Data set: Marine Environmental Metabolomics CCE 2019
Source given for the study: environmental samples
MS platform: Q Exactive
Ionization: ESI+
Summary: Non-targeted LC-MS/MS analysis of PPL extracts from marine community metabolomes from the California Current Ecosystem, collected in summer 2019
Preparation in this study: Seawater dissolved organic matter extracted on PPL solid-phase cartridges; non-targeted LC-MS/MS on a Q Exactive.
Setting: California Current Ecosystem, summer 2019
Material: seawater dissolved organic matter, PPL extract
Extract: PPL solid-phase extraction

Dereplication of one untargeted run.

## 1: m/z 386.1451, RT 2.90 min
(369.1168, 73), (351.1451, 44), (351.1087, 100) C17H19O8+ (H2O + NH3 lost), (333.1340, 39), (333.0975, 50) C17H17O7+ (2 H2O + NH3 lost), (327.1542, 18), (323.1139, 42) C16H19O7+ (CH5NO2 lost), (315.1229, 20), (305.1387, 20), (305.1024, 53) C16H17O6+ (CH7NO3 lost), (291.0850, 18), (287.1313, 19), (287.0902, 27), (277.1079, 21) C15H17O5+ (C2H7NO4 lost), (261.1126, 18) C15H17O4+ (C2H7NO5 lost), (259.0974, 27) C15H15O4+ (C2H9NO5 lost), (243.1012, 18), (237.0738, 16), (231.1023, 19) C14H15O3+ (C3H9NO6 lost), (217.0849, 16), (215.1072, 22) C14H15O2+ (C3H9NO7 lost), (169.0496, 86) C8H9O4+, (165.0546, 17) C9H9O3+, (155.0340, 42) C7H7O4+, (141.0550, 16) C7H9O3+, (139.0391, 61) C7H7O3+, (129.0184, 47) C5H5O4+, (127.0394, 36) C6H7O3+, (125.0602, 17) C7H9O2+, (111.0444, 41) C6H7O2+, (101.0603, 27) C5H9O2+, (99.0446, 39) C5H7O2+, (97.0290, 27) C5H5O2+, (95.0496, 17) C6H7O+, (87.0448, 18) C4H7O2+, (85.0290, 28) C4H5O2+
Assignment: Likely formula C17H20O9 ([M+NH4]+, ion C17H24NO9+). Confidence 0.94.

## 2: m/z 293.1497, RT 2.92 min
(293.1513, 100) precursor, (276.1246, 4) C15H18NO4+ (NH3 lost), (275.1394, 18) C15H19N2O3+ (H2O lost), (275.1039, 5), (261.1244, 8) C14H17N2O3+ (CH4O lost), (261.0882, 4), (249.1596, 4), (248.1275, 3), (247.1454, 4) C14H19N2O2+ (CH2O2 lost), (247.1089, 2) C13H15N2O3+ (C2H6O lost), (243.1133, 3) C14H15N2O2+ (CH6O2 lost), (233.1302, 3) C13H17N2O2+ (C2H4O2 lost), (233.0947, 3), (231.1496, 9) C14H19N2O+ (CH2O3 lost), (225.0760, 2), (215.1194, 2) C13H15N2O+ (C2H6O3 lost), (205.0980, 2) C11H13N2O2+ (C4H8O2 lost), (203.1545, 2) C13H19N2+ (C2H2O4 lost), (193.0500, 2) C10H9O4+ (C5H12N2 lost), (169.0497, 5) C8H9O4+ (C7H12N2 lost), (165.0546, 3) C9H9O3+ (C6H12N2O lost), (155.0341, 2) C7H7O4+ (C8H14N2 lost), (151.0388, 2) C8H7O3+ (C7H14N2O lost), (139.0392, 7) C7H7O3+ (C8H14N2O lost), (137.0601, 2) C8H9O2+ (C7H12N2O2 lost), (136.0755, 2) C8H10NO+ (C7H11NO3 lost), (127.0395, 4) C6H7O3+ (C9H14N2O lost), (124.0760, 2) C7H10NO+ (C8H11NO3 lost), (123.0445, 2) C7H7O2+ (C8H14N2O2 lost), (117.0550, 3) C5H9O3+ (C10H12N2O lost), (113.0601, 2) C6H9O2+ (C9H12N2O2 lost), (111.0446, 3) C6H7O2+ (C9H14N2O2 lost), (99.0445, 5) C5H7O2+ (C10H14N2O2 lost), (95.0497, 2) C6H7O+ (C9H14N2O3 lost), (87.0446, 2) C4H7O2+, (85.0291, 4) C4H5O2+
Assignment: The ion is C15H21N2O4+. Confidence 0.97.

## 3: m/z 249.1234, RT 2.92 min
(249.1236, 50) precursor, (231.1130, 100) C13H15N2O2+ (H2O lost), (217.0974, 3), (216.0894, 9), (203.1184, 6) C12H15N2O+ (CH2O2 lost), (188.0943, 5), (174.1127, 2), (112.0761, 3)
Assignment: The ion is C13H17N2O3+. Confidence 1.00.
